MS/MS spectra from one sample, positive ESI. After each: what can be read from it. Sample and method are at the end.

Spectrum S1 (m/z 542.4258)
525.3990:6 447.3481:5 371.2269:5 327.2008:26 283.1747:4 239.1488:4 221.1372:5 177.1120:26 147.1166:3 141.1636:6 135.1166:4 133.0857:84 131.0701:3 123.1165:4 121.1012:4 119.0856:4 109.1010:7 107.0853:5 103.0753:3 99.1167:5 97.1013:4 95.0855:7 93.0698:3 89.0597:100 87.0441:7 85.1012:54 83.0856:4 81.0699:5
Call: Ion C27H60NO9+, likely [M+NH4]+ of C27H56O9; structure open. Likely class: Organooxygen compounds. Estimated probability 0.93. RT 10.6 min.
Fragment ions: 525.3990 = C27H57O9+ (loss of NH3); 371.2269 = C16H35O9+ (loss of C11H25N); 327.2008 = C14H31O8+; 283.1747 = C12H27O7+; 221.1372 = C10H21O5+; 177.1120 = C8H17O4+; 141.1636 = C10H21+; 123.1165 = C9H15+; 109.1010 = C8H13+; 107.0853 = C8H11+; 99.1167 = C7H15+; 95.0855 = C7H11+; 89.0597 = C4H9O2+; 87.0441 = C4H7O2+; 85.1012 = C6H13+; 81.0699 = C6H9+

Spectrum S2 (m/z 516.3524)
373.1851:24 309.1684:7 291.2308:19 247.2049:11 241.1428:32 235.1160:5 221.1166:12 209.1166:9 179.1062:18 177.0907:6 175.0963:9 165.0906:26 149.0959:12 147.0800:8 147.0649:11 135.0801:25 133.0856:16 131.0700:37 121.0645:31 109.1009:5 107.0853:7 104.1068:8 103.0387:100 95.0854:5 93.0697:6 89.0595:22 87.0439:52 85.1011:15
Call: Ion formula C27H50NO8+; adduct and structure open. Estimated probability 0.99. RT 10.6 min.
Fragment ions: 373.1851 = C18H29O8+ (loss of C9H21N); 291.2308 = C19H31O2+; 247.2049 = C17H27O+; 241.1428 = C13H21O4+; 221.1166 = C13H17O3+; 209.1166 = C12H17O3+; 179.1062 = C11H15O2+; 177.0907 = C11H13O2+; 175.0963 = C8H15O4+; 165.0906 = C10H13O2+; 149.0959 = C10H13O+; 147.0800 = C10H11O+; 147.0649 = C6H11O4+; 135.0801 = C9H11O+; 131.0700 = C6H11O3+; 121.0645 = C8H9O+; 109.1009 = C8H13+; 107.0853 = C8H11+; 103.0387 = C4H7O3+; 95.0854 = C7H11+; 93.0697 = C7H9+; 87.0439 = C4H7O2+; 85.1011 = C6H13+

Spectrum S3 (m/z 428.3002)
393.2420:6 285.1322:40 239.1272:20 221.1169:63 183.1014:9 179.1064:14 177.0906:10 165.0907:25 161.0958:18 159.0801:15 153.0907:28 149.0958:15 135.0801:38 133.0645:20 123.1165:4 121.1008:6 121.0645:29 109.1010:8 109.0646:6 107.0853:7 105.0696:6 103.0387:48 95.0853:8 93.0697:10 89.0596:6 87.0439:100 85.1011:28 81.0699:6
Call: Ion formula C23H42NO6+; adduct and structure open. Estimated probability 0.98. RT 10.6 min.
Fragment ions: 285.1322 = C14H21O6+ (loss of C9H21N); 239.1272 = C13H19O4+ (loss of C10H23NO2); 221.1169 = C13H17O3+; 183.1014 = C10H15O3+; 179.1064 = C11H15O2+; 177.0906 = C11H13O2+; 165.0907 = C10H13O2+; 161.0958 = C11H13O+; 159.0801 = C11H11O+; 153.0907 = C9H13O2+; 149.0958 = C10H13O+; 135.0801 = C9H11O+; 133.0645 = C9H9O+; 123.1165 = C9H15+; 121.0645 = C8H9O+; 109.1010 = C8H13+; 109.0646 = C7H9O+; 107.0853 = C8H11+; 105.0696 = C8H9+; 103.0387 = C4H7O3+; 95.0853 = C7H11+; 93.0697 = C7H9+; 87.0439 = C4H7O2+; 85.1011 = C6H13+; 81.0699 = C6H9+

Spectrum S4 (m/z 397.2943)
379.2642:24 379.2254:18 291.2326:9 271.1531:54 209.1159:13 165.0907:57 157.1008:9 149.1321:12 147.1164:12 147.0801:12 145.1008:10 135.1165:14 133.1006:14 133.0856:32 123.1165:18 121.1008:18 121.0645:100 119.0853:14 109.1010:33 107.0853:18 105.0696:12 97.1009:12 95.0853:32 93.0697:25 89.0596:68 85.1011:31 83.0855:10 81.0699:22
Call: Ion C23H41O5+, likely [M+H]+ of C23H40O5; structure open. Estimated probability 0.91. RT 10.7 min.
Fragment ions: 271.1531 = C14H23O5+ (loss of C9H18); 209.1159 = C12H17O3+ (loss of C11H24O2); 165.0907 = C10H13O2+; 157.1008 = C12H13+; 149.1321 = C11H17+; 147.1164 = C11H15+; 147.0801 = C10H11O+; 135.1165 = C10H15+; 123.1165 = C9H15+; 121.0645 = C8H9O+; 119.0853 = C9H11+; 109.1010 = C8H13+; 107.0853 = C8H11+; 105.0696 = C8H9+; 97.1009 = C7H13+; 95.0853 = C7H11+; 93.0697 = C7H9+; 85.1011 = C6H13+; 83.0855 = C6H11+; 81.0699 = C6H9+
Possible structures for C23H40O5 [M+H]+ (probability): CCCCCCC(C)(C)c1ccc(OCCOCCOCCOCCO)cc1: 25%; nonoxynol 4, CCCCCCCCCc1ccc(OCCOCCOCCOCCO)cc1: 19%; other: 56%

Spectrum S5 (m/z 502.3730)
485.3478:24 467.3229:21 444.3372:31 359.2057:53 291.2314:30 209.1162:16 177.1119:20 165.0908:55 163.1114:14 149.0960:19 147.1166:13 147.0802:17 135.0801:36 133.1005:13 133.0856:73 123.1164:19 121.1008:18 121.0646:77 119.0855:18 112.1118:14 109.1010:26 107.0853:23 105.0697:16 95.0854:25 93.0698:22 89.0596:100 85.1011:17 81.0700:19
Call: Ion formula C27H52NO7+; adduct and structure open. Estimated probability 1.00. RT 10.8 min.
Fragment ions: 485.3478 = C27H49O7+ (loss of NH3); 359.2057 = C18H31O7+ (loss of C9H21N); 209.1162 = C12H17O3+; 165.0908 = C10H13O2+; 163.1114 = C11H15O+; 149.0960 = C10H13O+; 147.1166 = C11H15+; 147.0802 = C10H11O+; 135.0801 = C9H11O+; 123.1164 = C9H15+; 121.0646 = C8H9O+; 119.0855 = C9H11+; 109.1010 = C8H13+; 107.0853 = C8H11+; 105.0697 = C8H9+; 95.0854 = C7H11+; 93.0698 = C7H9+; 85.1011 = C6H13+; 81.0700 = C6H9+

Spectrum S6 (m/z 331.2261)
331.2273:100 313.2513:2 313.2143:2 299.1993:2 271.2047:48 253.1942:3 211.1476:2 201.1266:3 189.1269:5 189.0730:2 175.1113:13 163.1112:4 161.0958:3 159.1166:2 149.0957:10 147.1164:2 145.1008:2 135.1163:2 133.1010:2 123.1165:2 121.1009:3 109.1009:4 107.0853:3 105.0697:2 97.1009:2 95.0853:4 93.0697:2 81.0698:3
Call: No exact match. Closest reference: 7-hydroxy-1,4a-dimethyl-9-oxo-7-propan-2-yl-2,3,4,4b,5,6,10,10a-octahydrophenanthrene-1-carboxylic acid, CC(C)C1(O)C=C2C(=O)CC3C(C)(C(=O)O)CCCC3(C)C2CC1 ([M+H-H2O]+ 317.2111), shifted by +14.0157 (+CH2). That gives C21H31O3+. The link is tentative. RT 10.8 min.
Fragment ions: 331.2273 = precursor; 299.1993 = C20H27O2+ (loss of CH4O); 271.2047 = C19H27O+ (loss of C2H4O2); 253.1942 = C19H25+ (loss of C2H6O3); 211.1476 = C16H19+ (loss of C5H12O3); 201.1266 = C14H17O+ (loss of C7H14O2); 189.1269 = C13H17O+ (loss of C8H14O2); 175.1113 = C12H15O+ (loss of C9H16O2); 163.1112 = C11H15O+ (loss of C10H16O2); 161.0958 = C11H13O+ (loss of C10H18O2); 149.0957 = C10H13O+ (loss of C11H18O2); 147.1164 = C11H15+ (loss of C10H16O3); 135.1163 = C10H15+ (loss of C11H16O3); 123.1165 = C9H15+; 109.1009 = C8H13+; 107.0853 = C8H11+; 105.0697 = C8H9+; 95.0853 = C7H11+; 93.0697 = C7H9+; 81.0698 = C6H9+

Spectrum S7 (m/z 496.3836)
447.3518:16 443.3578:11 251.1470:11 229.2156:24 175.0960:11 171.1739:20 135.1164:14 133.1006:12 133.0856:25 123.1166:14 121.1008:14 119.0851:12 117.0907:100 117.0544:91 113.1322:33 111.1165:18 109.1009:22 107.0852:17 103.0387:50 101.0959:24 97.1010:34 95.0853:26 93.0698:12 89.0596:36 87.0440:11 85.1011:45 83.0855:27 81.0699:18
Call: Ion C25H54NO8+, likely [M+NH4]+ of C25H50O8; structure open. Estimated probability 0.91. RT 10.9 min.
Fragment ions: 229.2156 = C14H29O2+; 175.0960 = C8H15O4+; 171.1739 = C11H23O+; 135.1164 = C10H15+; 123.1166 = C9H15+; 119.0851 = C9H11+; 117.0907 = C6H13O2+; 117.0544 = C5H9O3+; 113.1322 = C8H17+; 111.1165 = C8H15+; 109.1009 = C8H13+; 107.0852 = C8H11+; 103.0387 = C4H7O3+; 101.0959 = C6H13O+; 97.1010 = C7H13+; 95.0853 = C7H11+; 93.0698 = C7H9+; 89.0596 = C4H9O2+; 87.0440 = C4H7O2+; 85.1011 = C6H13+; 83.0855 = C6H11+; 81.0699 = C6H9+

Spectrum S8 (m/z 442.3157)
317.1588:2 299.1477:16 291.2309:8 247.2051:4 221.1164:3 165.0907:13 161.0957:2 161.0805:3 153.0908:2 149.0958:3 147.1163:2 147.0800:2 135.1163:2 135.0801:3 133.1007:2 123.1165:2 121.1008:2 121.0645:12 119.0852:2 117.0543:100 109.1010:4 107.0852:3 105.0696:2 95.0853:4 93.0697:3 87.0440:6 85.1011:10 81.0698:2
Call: Ion formula C24H44NO6+; adduct and structure open. Estimated probability 1.00. RT 11.0 min.
Fragment ions: 299.1477 = C15H23O6+ (loss of C9H21N); 291.2309 = C19H31O2+ (loss of C5H13NO4); 165.0907 = C10H13O2+; 121.0645 = C8H9O+; 117.0543 = C5H9O3+; 87.0440 = C4H7O2+; 85.1011 = C6H13+

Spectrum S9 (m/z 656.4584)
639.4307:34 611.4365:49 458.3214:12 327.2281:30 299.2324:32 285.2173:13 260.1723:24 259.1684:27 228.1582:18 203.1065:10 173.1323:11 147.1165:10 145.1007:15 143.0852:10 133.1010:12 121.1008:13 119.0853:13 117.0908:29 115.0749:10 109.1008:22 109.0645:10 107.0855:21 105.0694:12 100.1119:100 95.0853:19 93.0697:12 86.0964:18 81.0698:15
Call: Ion C33H62N5O8+, likely [M+NH4]+ of C33H58N4O8; structure open. Likely class: Peptidomimetics. Estimated probability 0.98. RT 11.0 min.
Fragment ions: 639.4307 = C33H59N4O8+ (loss of NH3); 611.4365 = C32H59N4O7+ (loss of CH3NO); 458.3214 = C23H44N3O6+ (loss of C10H18N2O2); 327.2281 = C17H31N2O4+; 299.2324 = C16H31N2O3+; 285.2173 = C15H29N2O3+; 259.1684 = C17H23O2+; 228.1582 = C12H22NO3+; 203.1065 = C13H15O2+; 173.1323 = C13H17+; 147.1165 = C11H15+; 143.0852 = C11H11+; 119.0853 = C9H11+; 117.0908 = C6H13O2+; 115.0749 = C6H11O2+; 109.1008 = C8H13+; 109.0645 = C7H9O+; 107.0855 = C8H11+; 105.0694 = C8H9+; 100.1119 = C6H14N+; 95.0853 = C7H11+; 93.0697 = C7H9+; 86.0964 = C5H12N+; 81.0698 = C6H9+
Possible structures for C33H58N4O8 [M+NH4]+ (probability): CC(C)CC1NC(=O)C(C(C)C)NC(=O)CC(C)COC(=O)C(CC(C)C)N(C)C(=O)C(C(C)C)NC(=O)C(C(C)C)OC1=O: 11%; Sporidesmolide-I, CC(C)CC1N=C(O)C(C(C)C)N=C(O)C(C(C)C)OC(=O)C(CC(C)C)N(C)C(=O)C(C(C)C)N=C(O)C(C(C)C)OC1=O: 6%; other: 83%

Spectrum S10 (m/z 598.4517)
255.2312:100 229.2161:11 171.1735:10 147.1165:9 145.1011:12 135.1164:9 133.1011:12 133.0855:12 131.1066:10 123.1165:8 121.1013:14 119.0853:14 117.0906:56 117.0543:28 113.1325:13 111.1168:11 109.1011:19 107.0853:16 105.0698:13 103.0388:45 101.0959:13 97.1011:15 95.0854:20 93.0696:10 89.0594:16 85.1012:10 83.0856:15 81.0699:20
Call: Ion C30H64NO10+, likely [M+NH4]+ of C30H60O10; structure open. Estimated probability 0.98. RT 11.0 min.
Fragment ions: 255.2312 = C16H31O2+; 229.2161 = C14H29O2+; 171.1735 = C11H23O+; 147.1165 = C11H15+; 135.1164 = C10H15+; 131.1066 = C7H15O2+; 123.1165 = C9H15+; 119.0853 = C9H11+; 117.0906 = C6H13O2+; 117.0543 = C5H9O3+; 113.1325 = C8H17+; 111.1168 = C8H15+; 109.1011 = C8H13+; 107.0853 = C8H11+; 105.0698 = C8H9+; 103.0388 = C4H7O3+; 101.0959 = C6H13O+; 97.1011 = C7H13+; 95.0854 = C7H11+; 93.0696 = C7H9+; 89.0594 = C4H9O2+; 85.1012 = C6H13+; 83.0856 = C6H11+; 81.0699 = C6H9+

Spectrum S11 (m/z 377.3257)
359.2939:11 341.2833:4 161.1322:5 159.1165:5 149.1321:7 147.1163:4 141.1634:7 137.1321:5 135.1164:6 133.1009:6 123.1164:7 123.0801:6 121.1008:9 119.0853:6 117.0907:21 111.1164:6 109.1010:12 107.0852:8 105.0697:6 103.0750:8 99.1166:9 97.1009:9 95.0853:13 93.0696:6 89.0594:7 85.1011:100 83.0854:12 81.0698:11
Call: Ion C21H45O5+, likely [M+H]+ of C21H44O5; structure open. Estimated probability 0.93. RT 11.1 min.
Fragment ions: 161.1322 = C12H17+; 149.1321 = C11H17+; 141.1634 = C10H21+; 137.1321 = C10H17+; 135.1164 = C10H15+; 123.1164 = C9H15+; 123.0801 = C8H11O+; 119.0853 = C9H11+; 117.0907 = C6H13O2+; 111.1164 = C8H15+; 109.1010 = C8H13+; 107.0852 = C8H11+; 105.0697 = C8H9+; 103.0750 = C5H11O2+; 99.1166 = C7H15+; 97.1009 = C7H13+; 95.0853 = C7H11+; 93.0696 = C7H9+; 85.1011 = C6H13+; 83.0854 = C6H11+; 81.0698 = C6H9+

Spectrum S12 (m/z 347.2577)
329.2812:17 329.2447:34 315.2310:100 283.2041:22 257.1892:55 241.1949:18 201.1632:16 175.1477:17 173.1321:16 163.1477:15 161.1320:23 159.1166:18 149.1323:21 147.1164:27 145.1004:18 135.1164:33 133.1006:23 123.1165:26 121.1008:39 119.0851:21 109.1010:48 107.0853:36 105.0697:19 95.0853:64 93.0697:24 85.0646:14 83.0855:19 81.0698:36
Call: Ion formula C22H35O3+; adduct and structure open. Estimated probability 1.00. RT 11.1 min.
Fragment ions: 315.2310 = C21H31O2+ (loss of CH4O); 283.2041 = C20H27O+ (loss of C2H8O2); 257.1892 = C18H25O+ (loss of C4H10O2); 241.1949 = C18H25+ (loss of C4H10O3); 201.1632 = C15H21+ (loss of C7H14O3); 175.1477 = C13H19+ (loss of C9H16O3); 173.1321 = C13H17+ (loss of C9H18O3); 163.1477 = C12H19+ (loss of C10H16O3); 161.1320 = C12H17+ (loss of C10H18O3); 149.1323 = C11H17+ (loss of C11H18O3); 147.1164 = C11H15+; 135.1164 = C10H15+; 123.1165 = C9H15+; 119.0851 = C9H11+; 109.1010 = C8H13+; 107.0853 = C8H11+; 105.0697 = C8H9+; 95.0853 = C7H11+; 93.0697 = C7H9+; 85.0646 = C5H9O+; 83.0855 = C6H11+; 81.0698 = C6H9+

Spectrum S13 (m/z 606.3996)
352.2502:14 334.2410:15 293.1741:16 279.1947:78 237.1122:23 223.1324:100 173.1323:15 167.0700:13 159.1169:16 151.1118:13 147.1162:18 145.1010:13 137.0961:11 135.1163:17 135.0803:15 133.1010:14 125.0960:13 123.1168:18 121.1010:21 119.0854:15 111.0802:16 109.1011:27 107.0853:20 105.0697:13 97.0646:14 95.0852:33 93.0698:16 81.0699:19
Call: Ion formula C34H56NO8+; adduct and structure open. Estimated probability 0.94. RT 11.1 min.
Fragment ions: 293.1741 = C17H25O4+; 279.1947 = C17H27O3+; 237.1122 = C13H17O4+; 223.1324 = C13H19O3+; 173.1323 = C13H17+; 167.0700 = C9H11O3+; 151.1118 = C10H15O+; 147.1162 = C11H15+; 137.0961 = C9H13O+; 135.1163 = C10H15+; 135.0803 = C9H11O+; 125.0960 = C8H13O+; 123.1168 = C9H15+; 119.0854 = C9H11+; 111.0802 = C7H11O+; 109.1011 = C8H13+; 107.0853 = C8H11+; 105.0697 = C8H9+; 97.0646 = C6H9O+; 95.0852 = C7H11+; 93.0698 = C7H9+; 81.0699 = C6H9+

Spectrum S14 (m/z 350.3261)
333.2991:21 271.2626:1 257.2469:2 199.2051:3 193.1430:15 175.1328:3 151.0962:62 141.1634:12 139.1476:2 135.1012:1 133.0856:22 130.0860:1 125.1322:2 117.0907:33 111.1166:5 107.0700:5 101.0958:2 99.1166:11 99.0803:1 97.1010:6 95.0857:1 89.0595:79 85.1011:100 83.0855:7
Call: Ion C19H44NO4+, likely [M+NH4]+ of C19H40O4; structure open. Likely class: Organooxygen compounds. Estimated probability 0.92. RT 11.1 min.
Fragment ions: 333.2991 = C19H41O4+ (loss of NH3); 193.1430 = C9H21O4+ (loss of C10H23N); 151.0962 = C6H15O4+ (loss of C13H29N); 141.1634 = C10H21+; 117.0907 = C6H13O2+; 111.1166 = C8H15+; 107.0700 = C4H11O3+; 99.1166 = C7H15+; 97.1010 = C7H13+; 85.1011 = C6H13+; 83.0855 = C6H11+
Possible structures for C19H40O4 [M+NH4]+ (probability): 2-[2-(2-tridecoxyethoxy)ethoxy]ethanol, CCCCCCCCCCCCCOCCOCCOCCO: 46%; 2-[2-[2-(11-methyldodecoxy)ethoxy]ethoxy]ethanol, CC(C)CCCCCCCCCCOCCOCCOCCO: 5%; CCCCCCCCCCCCOCCCOCCOCCO (in silico): 3%; other: 46%

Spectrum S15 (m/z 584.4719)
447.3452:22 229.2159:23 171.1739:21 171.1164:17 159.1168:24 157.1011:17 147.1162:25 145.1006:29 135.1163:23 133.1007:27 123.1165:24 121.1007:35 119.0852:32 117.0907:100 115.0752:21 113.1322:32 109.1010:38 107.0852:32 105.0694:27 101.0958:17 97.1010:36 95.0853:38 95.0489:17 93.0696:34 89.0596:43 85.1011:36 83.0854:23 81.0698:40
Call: Ion C30H66NO9+, likely [M+NH4]+ of C30H62O9; structure open. Likely class: Organooxygen compounds. Estimated probability 0.93. RT 11.1 min.
Fragment ions: 229.2159 = C14H29O2+; 171.1739 = C11H23O+; 171.1164 = C13H15+; 157.1011 = C12H13+; 147.1162 = C11H15+; 135.1163 = C10H15+; 123.1165 = C9H15+; 119.0852 = C9H11+; 117.0907 = C6H13O2+; 115.0752 = C6H11O2+; 113.1322 = C8H17+; 109.1010 = C8H13+; 107.0852 = C8H11+; 105.0694 = C8H9+; 101.0958 = C6H13O+; 97.1010 = C7H13+; 95.0853 = C7H11+; 95.0489 = C6H7O+; 93.0696 = C7H9+; 89.0596 = C4H9O2+; 85.1011 = C6H13+; 83.0854 = C6H11+; 81.0698 = C6H9+

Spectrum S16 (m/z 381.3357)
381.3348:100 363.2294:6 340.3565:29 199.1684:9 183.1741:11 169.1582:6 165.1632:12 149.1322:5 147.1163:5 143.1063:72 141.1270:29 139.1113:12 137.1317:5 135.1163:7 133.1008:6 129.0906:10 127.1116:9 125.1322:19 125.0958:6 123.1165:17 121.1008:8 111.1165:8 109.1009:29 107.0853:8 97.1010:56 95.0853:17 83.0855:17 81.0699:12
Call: Ion formula probably C24H45O3+. Estimated probability 0.87. RT 11.2 min.
Fragment ions: 381.3348 = precursor; 199.1684 = C12H23O2+ (loss of C12H22O); 183.1741 = C12H23O+ (loss of C12H22O2); 169.1582 = C11H21O+; 165.1632 = C12H21+; 149.1322 = C11H17+; 147.1163 = C11H15+; 143.1063 = C8H15O2+; 141.1270 = C9H17O+; 139.1113 = C9H15O+; 137.1317 = C10H17+; 135.1163 = C10H15+; 129.0906 = C7H13O2+; 127.1116 = C8H15O+; 125.1322 = C9H17+; 125.0958 = C8H13O+; 123.1165 = C9H15+; 111.1165 = C8H15+; 109.1009 = C8H13+; 107.0853 = C8H11+; 97.1010 = C7H13+; 95.0853 = C7H11+; 83.0855 = C6H11+; 81.0699 = C6H9+

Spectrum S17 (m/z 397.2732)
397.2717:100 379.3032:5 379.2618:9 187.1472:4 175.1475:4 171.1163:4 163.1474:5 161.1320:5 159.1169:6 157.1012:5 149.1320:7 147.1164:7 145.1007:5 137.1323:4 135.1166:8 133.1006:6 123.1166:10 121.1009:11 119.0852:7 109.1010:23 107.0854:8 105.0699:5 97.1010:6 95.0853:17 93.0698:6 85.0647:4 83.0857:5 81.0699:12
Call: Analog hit: enoxolone | CC1(C(=O)O)CCC2(C)CCC3(C)C(=CC(=O)C4C5(C)CCC(O)C(C)(C)C5CCC43C)C2C1 | [M+H-H2O]+ | delta -56.0626 | -C4H8. That gives C26H37O3+. The scaffold is a hypothesis. RT 11.2 min.
Fragment ions: 397.2717 = precursor; 379.2618 = C26H35O2+ (loss of H2O); 187.1472 = C14H19+; 175.1475 = C13H19+; 171.1163 = C13H15+; 163.1474 = C12H19+; 161.1320 = C12H17+; 157.1012 = C12H13+; 149.1320 = C11H17+; 147.1164 = C11H15+; 135.1166 = C10H15+; 123.1166 = C9H15+; 119.0852 = C9H11+; 109.1010 = C8H13+; 107.0854 = C8H11+; 105.0699 = C8H9+; 95.0853 = C7H11+; 93.0698 = C7H9+; 83.0857 = C6H11+; 81.0699 = C6H9+

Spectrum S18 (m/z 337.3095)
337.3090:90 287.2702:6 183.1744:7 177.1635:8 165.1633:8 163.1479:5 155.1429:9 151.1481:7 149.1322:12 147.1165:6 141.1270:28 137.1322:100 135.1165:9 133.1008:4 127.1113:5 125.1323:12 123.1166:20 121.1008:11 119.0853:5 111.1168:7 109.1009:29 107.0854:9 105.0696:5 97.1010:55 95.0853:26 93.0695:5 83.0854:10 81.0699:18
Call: Ion formula C22H41O2+; adduct and structure open. Estimated probability 0.95. RT 11.2 min.
Fragment ions: 337.3090 = precursor; 183.1744 = C12H23O+ (loss of C10H18O); 177.1635 = C13H21+ (loss of C9H20O2); 165.1633 = C12H21+ (loss of C10H20O2); 163.1479 = C12H19+ (loss of C10H22O2); 155.1429 = C10H19O+ (loss of C12H22O); 151.1481 = C11H19+ (loss of C11H22O2); 149.1322 = C11H17+ (loss of C11H24O2); 147.1165 = C11H15+ (loss of C11H26O2); 141.1270 = C9H17O+ (loss of C13H24O); 137.1322 = C10H17+; 135.1165 = C10H15+; 127.1113 = C8H15O+; 125.1323 = C9H17+; 123.1166 = C9H15+; 119.0853 = C9H11+; 111.1168 = C8H15+; 109.1009 = C8H13+; 107.0854 = C8H11+; 105.0696 = C8H9+; 97.1010 = C7H13+; 95.0853 = C7H11+; 93.0695 = C7H9+; 83.0854 = C6H11+; 81.0699 = C6H9+

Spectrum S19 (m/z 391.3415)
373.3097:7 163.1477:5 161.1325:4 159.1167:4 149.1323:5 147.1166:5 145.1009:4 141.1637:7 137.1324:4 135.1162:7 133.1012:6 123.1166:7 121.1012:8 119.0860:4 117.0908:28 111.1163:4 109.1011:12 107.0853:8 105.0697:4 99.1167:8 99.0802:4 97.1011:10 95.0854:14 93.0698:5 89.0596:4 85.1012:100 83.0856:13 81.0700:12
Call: Ion C22H47O5+, likely [M+H]+ of C22H46O5; structure open. Estimated probability 0.93. RT 11.3 min.
Fragment ions: 163.1477 = C12H19+; 161.1325 = C12H17+; 149.1323 = C11H17+; 147.1166 = C11H15+; 141.1637 = C10H21+; 137.1324 = C10H17+; 135.1162 = C10H15+; 123.1166 = C9H15+; 119.0860 = C9H11+; 117.0908 = C6H13O2+; 111.1163 = C8H15+; 109.1011 = C8H13+; 107.0853 = C8H11+; 105.0697 = C8H9+; 99.1167 = C7H15+; 97.1011 = C7H13+; 95.0854 = C7H11+; 93.0698 = C7H9+; 85.1012 = C6H13+; 83.0856 = C6H11+; 81.0700 = C6H9+

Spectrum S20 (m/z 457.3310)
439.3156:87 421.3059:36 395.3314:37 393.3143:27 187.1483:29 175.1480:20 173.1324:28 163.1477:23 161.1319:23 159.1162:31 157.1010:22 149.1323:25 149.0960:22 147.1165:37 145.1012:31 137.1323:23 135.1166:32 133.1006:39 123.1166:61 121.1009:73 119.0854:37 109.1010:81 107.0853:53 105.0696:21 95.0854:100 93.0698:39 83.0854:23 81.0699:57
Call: Ion formula C29H45O4+; adduct and structure open. Estimated probability 0.98. RT 11.3 min.
Fragment ions: 393.3143 = C28H41O+ (loss of CH2O2 + H2O); 187.1483 = C14H19+; 175.1480 = C13H19+; 173.1324 = C13H17+; 163.1477 = C12H19+; 161.1319 = C12H17+; 157.1010 = C12H13+; 149.1323 = C11H17+; 149.0960 = C10H13O+; 147.1165 = C11H15+; 137.1323 = C10H17+; 135.1166 = C10H15+; 123.1166 = C9H15+; 119.0854 = C9H11+; 109.1010 = C8H13+; 107.0853 = C8H11+; 105.0696 = C8H9+; 95.0854 = C7H11+; 93.0698 = C7H9+; 83.0854 = C6H11+; 81.0699 = C6H9+

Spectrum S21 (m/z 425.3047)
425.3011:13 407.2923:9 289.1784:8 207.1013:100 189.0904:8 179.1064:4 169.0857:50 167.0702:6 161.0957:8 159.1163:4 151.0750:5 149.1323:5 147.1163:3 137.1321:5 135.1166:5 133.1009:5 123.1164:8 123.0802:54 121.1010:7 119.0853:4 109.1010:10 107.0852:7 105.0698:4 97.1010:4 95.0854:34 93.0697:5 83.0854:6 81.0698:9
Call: Ion formula C28H41O3+; adduct and structure open. Estimated probability 0.96. RT 11.3 min.
Fragment ions: 425.3011 = precursor; 407.2923 = C28H39O2+ (loss of H2O); 289.1784 = C18H25O3+ (loss of C10H16); 207.1013 = C12H15O3+; 189.0904 = C12H13O2+; 169.0857 = C9H13O3+; 167.0702 = C9H11O3+; 161.0957 = C11H13O+; 151.0750 = C9H11O2+; 149.1323 = C11H17+; 137.1321 = C10H17+; 135.1166 = C10H15+; 123.1164 = C9H15+; 123.0802 = C8H11O+; 119.0853 = C9H11+; 109.1010 = C8H13+; 107.0852 = C8H11+; 95.0854 = C7H11+; 93.0697 = C7H9+; 83.0854 = C6H11+; 81.0698 = C6H9+

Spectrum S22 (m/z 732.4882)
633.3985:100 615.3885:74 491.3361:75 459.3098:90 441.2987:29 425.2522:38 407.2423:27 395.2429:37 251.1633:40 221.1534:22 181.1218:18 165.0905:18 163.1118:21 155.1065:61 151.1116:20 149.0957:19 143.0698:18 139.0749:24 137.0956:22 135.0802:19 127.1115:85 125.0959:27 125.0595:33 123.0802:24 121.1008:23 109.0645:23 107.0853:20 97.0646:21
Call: Ion C38H70NO12+, likely [M+NH4]+ of C38H66O12; structure open. Estimated probability 0.99. RT 11.5 min.
Fragment ions: 633.3985 = C36H57O9+ (loss of C2H13NO3); 615.3885 = C36H55O8+ (loss of C2H15NO4); 425.2522 = C23H37O7+; 395.2429 = C22H35O6+; 251.1633 = C15H23O3+; 221.1534 = C14H21O2+; 181.1218 = C11H17O2+; 165.0905 = C10H13O2+; 163.1118 = C11H15O+; 155.1065 = C9H15O2+; 151.1116 = C10H15O+; 149.0957 = C10H13O+; 143.0698 = C7H11O3+; 139.0749 = C8H11O2+; 137.0956 = C9H13O+; 135.0802 = C9H11O+; 127.1115 = C8H15O+; 125.0959 = C8H13O+; 125.0595 = C7H9O2+; 123.0802 = C8H11O+; 109.0645 = C7H9O+; 107.0853 = C8H11+; 97.0646 = C6H9O+
